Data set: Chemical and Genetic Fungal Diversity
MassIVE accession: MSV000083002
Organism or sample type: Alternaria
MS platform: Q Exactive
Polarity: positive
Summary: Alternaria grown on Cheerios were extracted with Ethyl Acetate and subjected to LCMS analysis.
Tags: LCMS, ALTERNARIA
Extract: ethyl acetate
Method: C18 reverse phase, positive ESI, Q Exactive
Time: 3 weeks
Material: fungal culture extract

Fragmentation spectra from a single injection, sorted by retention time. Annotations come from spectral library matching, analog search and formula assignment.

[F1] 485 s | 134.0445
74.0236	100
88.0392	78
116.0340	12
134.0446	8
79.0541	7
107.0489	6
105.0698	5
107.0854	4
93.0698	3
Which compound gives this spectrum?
C4H7NO4, seen as [M+H]+; assigned to Aspartic acid, NC(CC(=O)O)C(=O)O.
Ranked candidates for C4H7NO4 [M+H]+: Aspartic acid, NC(CC(=O)O)C(=O)O, p=0.96; something else, p=0.04
Peaks: 134.0446 C4H8NO4+ (precursor); 116.0340 C4H6NO3+; 88.0392 C3H6NO2+; 74.0236 C2H4NO2+

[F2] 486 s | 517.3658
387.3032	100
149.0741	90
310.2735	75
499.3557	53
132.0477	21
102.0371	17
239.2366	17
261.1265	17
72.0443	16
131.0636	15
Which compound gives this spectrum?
Likely formula C27H52N2O5S ([M+H]+, ion C27H53N2O5S+).
Ranked candidates for C27H52N2O5S [M+H]+: CCCCCCCCCCCCCCCC(=O)SCCNC(=O)CCNC(=O)C(O)C(C)(C)CO (in silico), p=0.14; CC(C)CCCCCCCCCCCCC(=O)SCCNC(=O)CCNC(=O)C(O)C(C)(C)CO (in silico), p=0.03; something else, p=0.83
Peaks: 499.3557 C27H51N2O4S+; 387.3032 C21H43N2O2S+; 310.2735 C19H36NO2+; 239.2366 C16H31O+; 149.0741 C5H13N2OS+; 132.0477 C5H10NOS+; 131.0636 C5H11N2S+; 102.0371 C4H8NS+; 72.0443 C3H6NO+

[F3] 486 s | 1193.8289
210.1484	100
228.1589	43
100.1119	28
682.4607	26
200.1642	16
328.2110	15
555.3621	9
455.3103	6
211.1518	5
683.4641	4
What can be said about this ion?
Unassigned.

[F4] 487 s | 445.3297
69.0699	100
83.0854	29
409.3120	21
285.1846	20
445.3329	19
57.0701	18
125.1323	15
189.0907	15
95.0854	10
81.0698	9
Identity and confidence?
Likely formula C28H44O4 ([M+H]+, ion C28H45O4+).
Ranked candidates for C28H44O4 [M+H]+: 3beta,5alpha,9alpha-trihydroxyergosta-7,22-dien-6-one, CC(C)C(C)C=CC(C)C1CCC2C3=CC(=O)C4(O)CC(O)CCC4(C)C3(O)CCC21C, p=0.32; CC(C)C(C)C=CC(C)C1CCC2C1(C)CCC1C23OOC2(C=C3O)CC(O)CCC12C, p=0.07; 5,9-Epidioxy-3-hydroxyergost-7-en-6-one, CC(C)C(C)CCC(C)C1CCC2C3=CC(=O)C45CC(O)CCC4(C)C3(CCC21C)OO5, p=0.04; CC(C)C(C)C=CC(C)C1CCC2C1(C)CCC1C23OOC2(CC(O)CCC12C)C1OC13, p=0.03; something else, p=0.54
Peaks: 445.3329 C28H45O4+ (precursor); 285.1846 C19H25O2+; 189.0907 C12H13O2+; 125.1323 C9H17+; 95.0854 C7H11+; 83.0854 C6H11+; 81.0698 C6H9+; 69.0699 C5H9+; 57.0701 C4H9+

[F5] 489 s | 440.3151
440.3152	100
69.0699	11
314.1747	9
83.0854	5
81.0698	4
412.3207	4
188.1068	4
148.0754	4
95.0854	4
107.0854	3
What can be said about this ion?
Composition C28H42NO3+; not identified further.
Peaks: 440.3152 C28H42NO3+ (precursor); 412.3207 C27H42NO2+; 314.1747 C19H24NO3+; 188.1068 C12H14NO+; 148.0754 C9H10NO+; 107.0854 C8H11+; 95.0854 C7H11+; 83.0854 C6H11+; 81.0698 C6H9+; 69.0699 C5H9+

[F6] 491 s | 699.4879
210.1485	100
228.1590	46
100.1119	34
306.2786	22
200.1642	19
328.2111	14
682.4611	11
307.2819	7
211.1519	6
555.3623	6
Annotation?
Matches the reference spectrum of Enniatin A. Formula C36H63N3O9, ion [M+NH4]+, structure CCC(C)C1C(=O)OC(C(C)C)C(=O)N(C)C(C(C)CC)C(=O)OC(C(C)C)C(=O)N(C)C(C(C)CC)C(=O)OC(C(C)C)C(=O)N1C. Isomers are not excluded.
Peaks: 682.4611 C36H64N3O9+; 555.3623 C29H51N2O8+; 328.2111 C17H30NO5+; 228.1590 C12H22NO3+; 210.1485 C12H20NO2+; 200.1642 C11H22NO2+; 100.1119 C6H14N+

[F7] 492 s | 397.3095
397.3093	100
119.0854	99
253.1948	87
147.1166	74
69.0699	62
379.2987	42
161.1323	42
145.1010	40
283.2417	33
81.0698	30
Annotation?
Composition C27H41O2+; not identified further.
Peaks: 397.3093 C27H41O2+ (precursor); 379.2987 C27H39O+; 283.2417 C21H31+; 253.1948 C19H25+; 161.1323 C12H17+; 147.1166 C11H15+; 145.1010 C11H13+; 119.0854 C9H11+; 81.0698 C6H9+; 69.0699 C5H9+

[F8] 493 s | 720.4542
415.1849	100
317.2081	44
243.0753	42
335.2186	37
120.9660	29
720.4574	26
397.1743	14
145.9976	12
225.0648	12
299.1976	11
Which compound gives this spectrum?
Not annotated.

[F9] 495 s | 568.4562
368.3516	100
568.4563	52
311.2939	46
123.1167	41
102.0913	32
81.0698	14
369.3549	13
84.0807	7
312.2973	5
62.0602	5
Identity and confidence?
Composition C33H62NO6+; not identified further. Class: Fatty Acyls.
Peaks: 568.4563 C33H62NO6+ (precursor); 368.3516 C23H46NO2+; 311.2939 C20H39O2+; 123.1167 C9H15+; 102.0913 C5H12NO+; 84.0807 C5H10N+; 81.0698 C6H9+; 62.0602 C2H8NO+

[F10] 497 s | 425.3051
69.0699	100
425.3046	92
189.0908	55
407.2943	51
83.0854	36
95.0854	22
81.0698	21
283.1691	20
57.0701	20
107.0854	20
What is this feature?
Composition C28H41O3+; not identified further.
Peaks: 425.3046 C28H41O3+ (precursor); 407.2943 C28H39O2+; 283.1691 C19H23O2+; 189.0908 C12H13O2+; 107.0854 C8H11+; 95.0854 C7H11+; 83.0854 C6H11+; 81.0698 C6H9+; 69.0699 C5H9+; 57.0701 C4H9+

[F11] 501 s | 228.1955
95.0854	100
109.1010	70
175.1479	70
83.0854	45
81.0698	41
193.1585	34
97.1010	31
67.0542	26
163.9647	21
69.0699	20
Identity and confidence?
Composition C13H26NO2+; not identified further.
Peaks: 193.1585 C13H21O+; 175.1479 C13H19+; 109.1010 C8H13+; 97.1010 C7H13+; 95.0854 C7H11+; 83.0854 C6H11+; 81.0698 C6H9+; 69.0699 C5H9+; 67.0542 C5H7+

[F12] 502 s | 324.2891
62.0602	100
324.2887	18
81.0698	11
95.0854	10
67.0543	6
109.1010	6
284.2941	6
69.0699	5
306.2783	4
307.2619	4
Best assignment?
[M+H]+ of NAE 18:2, C20H37NO2.
Peaks: 324.2887 C20H38NO2+ (precursor); 307.2619 C20H35O2+; 306.2783 C20H36NO+; 109.1010 C8H13+; 95.0854 C7H11+; 81.0698 C6H9+; 69.0699 C5H9+; 67.0543 C5H7+; 62.0602 C2H8NO+

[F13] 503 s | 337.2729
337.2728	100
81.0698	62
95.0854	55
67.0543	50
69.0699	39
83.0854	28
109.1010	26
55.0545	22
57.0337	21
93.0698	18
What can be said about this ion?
Composition C21H37O3+; not identified further.
Peaks: 337.2728 C21H37O3+ (precursor); 109.1010 C8H13+; 95.0854 C7H11+; 93.0698 C7H9+; 83.0854 C6H11+; 81.0698 C6H9+; 69.0699 C5H9+; 67.0543 C5H7+; 57.0337 C3H5O+; 55.0545 C4H7+

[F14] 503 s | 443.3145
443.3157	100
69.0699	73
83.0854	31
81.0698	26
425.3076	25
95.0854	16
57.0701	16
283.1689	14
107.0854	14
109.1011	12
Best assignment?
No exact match. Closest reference: Ergosterol peroxide, CC(C)C(C)C=CC(C)C1CCC2C1(C)CCC1C23C=CC2(CC(O)CCC12C)OO3 ([M+H]+ 429.3363), shifted by +13.9793 (+O -H2). (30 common, 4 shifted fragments) So [M+H]+ of C28H42O4. Likely change: CH2 oxidized to a carbonyl. The scaffold is a hypothesis.
Peaks: 443.3157 C28H43O4+ (precursor); 283.1689 C19H23O2+; 109.1011 C8H13+; 107.0854 C8H11+; 95.0854 C7H11+; 83.0854 C6H11+; 81.0698 C6H9+; 69.0699 C5H9+; 57.0701 C4H9+

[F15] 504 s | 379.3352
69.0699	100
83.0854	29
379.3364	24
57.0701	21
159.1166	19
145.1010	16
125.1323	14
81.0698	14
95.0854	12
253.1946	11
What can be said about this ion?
Composition C28H43+; not identified further.
Ranked candidates: Ergosterol, CC(C)C(C)C=CC(C)C1CCC2C3=CC=C4CC(O)CCC4(C)C3CCC21C as [M+H-H2O]+, p=0.26; CC(C)C(C)C=CC(C)C1CCC2C3C(O)C=C4CC(O)CCC4(C)C3CCC12C as [M+H-2H2O]+, p=0.08; CC1=C(C=CC2=CCCC3(C)C2CCC3C(C)C=CC(C)C(C)C)CC(O)CC1 as [M+H-H2O]+, p=0.04; ergosta-7,22-diene-3beta,6beta-diol, CC(C)C(C)C=CC(C)C1CCC2C3=CC(O)C4CC(O)CCC4(C)C3CCC21C as [M+H-2H2O]+, p=0.03; something else, p=0.59
Peaks: 379.3364 C28H43+ (precursor); 253.1946 C19H25+; 159.1166 C12H15+; 145.1010 C11H13+; 125.1323 C9H17+; 95.0854 C7H11+; 83.0854 C6H11+; 81.0698 C6H9+; 69.0699 C5H9+; 57.0701 C4H9+

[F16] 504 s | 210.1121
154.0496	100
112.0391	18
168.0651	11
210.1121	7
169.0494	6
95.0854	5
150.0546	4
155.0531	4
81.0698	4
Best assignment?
Likely formula C11H15NO3 ([M+H]+, ion C11H16NO3+).
Peaks: 210.1121 C11H16NO3+ (precursor); 168.0651 C8H10NO3+; 154.0496 C7H8NO3+; 150.0546 C8H8NO2+; 112.0391 C5H6NO2+; 95.0854 C7H11+

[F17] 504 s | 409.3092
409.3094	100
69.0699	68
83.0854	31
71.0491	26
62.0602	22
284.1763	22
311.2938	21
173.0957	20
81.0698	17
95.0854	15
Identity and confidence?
Composition C28H41O2+; not identified further.
Peaks: 409.3094 C28H41O2+ (precursor); 284.1763 C19H24O2+•; 173.0957 C12H13O+; 95.0854 C7H11+; 83.0854 C6H11+; 81.0698 C6H9+; 71.0491 C4H7O+; 69.0699 C5H9+

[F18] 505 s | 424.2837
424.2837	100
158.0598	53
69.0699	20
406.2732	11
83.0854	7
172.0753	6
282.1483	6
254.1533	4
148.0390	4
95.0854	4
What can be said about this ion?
Composition C27H38NO3+; not identified further.
Peaks: 424.2837 C27H38NO3+ (precursor); 406.2732 C27H36NO2+; 282.1483 C18H20NO2+; 254.1533 C17H20NO+; 172.0753 C11H10NO+; 158.0598 C10H8NO+; 148.0390 C8H6NO2+; 95.0854 C7H11+; 83.0854 C6H11+; 69.0699 C5H9+

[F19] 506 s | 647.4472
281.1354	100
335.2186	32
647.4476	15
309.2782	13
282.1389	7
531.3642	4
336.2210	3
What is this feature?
Unknown.

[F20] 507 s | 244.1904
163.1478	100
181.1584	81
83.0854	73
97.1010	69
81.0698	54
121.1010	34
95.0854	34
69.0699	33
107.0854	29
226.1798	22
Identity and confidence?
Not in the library, but it fragments like Brassylic acid (O=C(O)CCCCCCCCCCCC(=O)O) offset by -0.9840 = +HN -O. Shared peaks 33, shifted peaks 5. Likely C13H25NO3, observed as [M+H]+. Most simply O replaced by NH (such as acid to amide), position undetermined. The formula is firmer than the structure.
Peaks: 226.1798 C13H24NO2+; 181.1584 C12H21O+; 163.1478 C12H19+; 107.0854 C8H11+; 97.1010 C7H13+; 95.0854 C7H11+; 83.0854 C6H11+; 81.0698 C6H9+; 69.0699 C5H9+
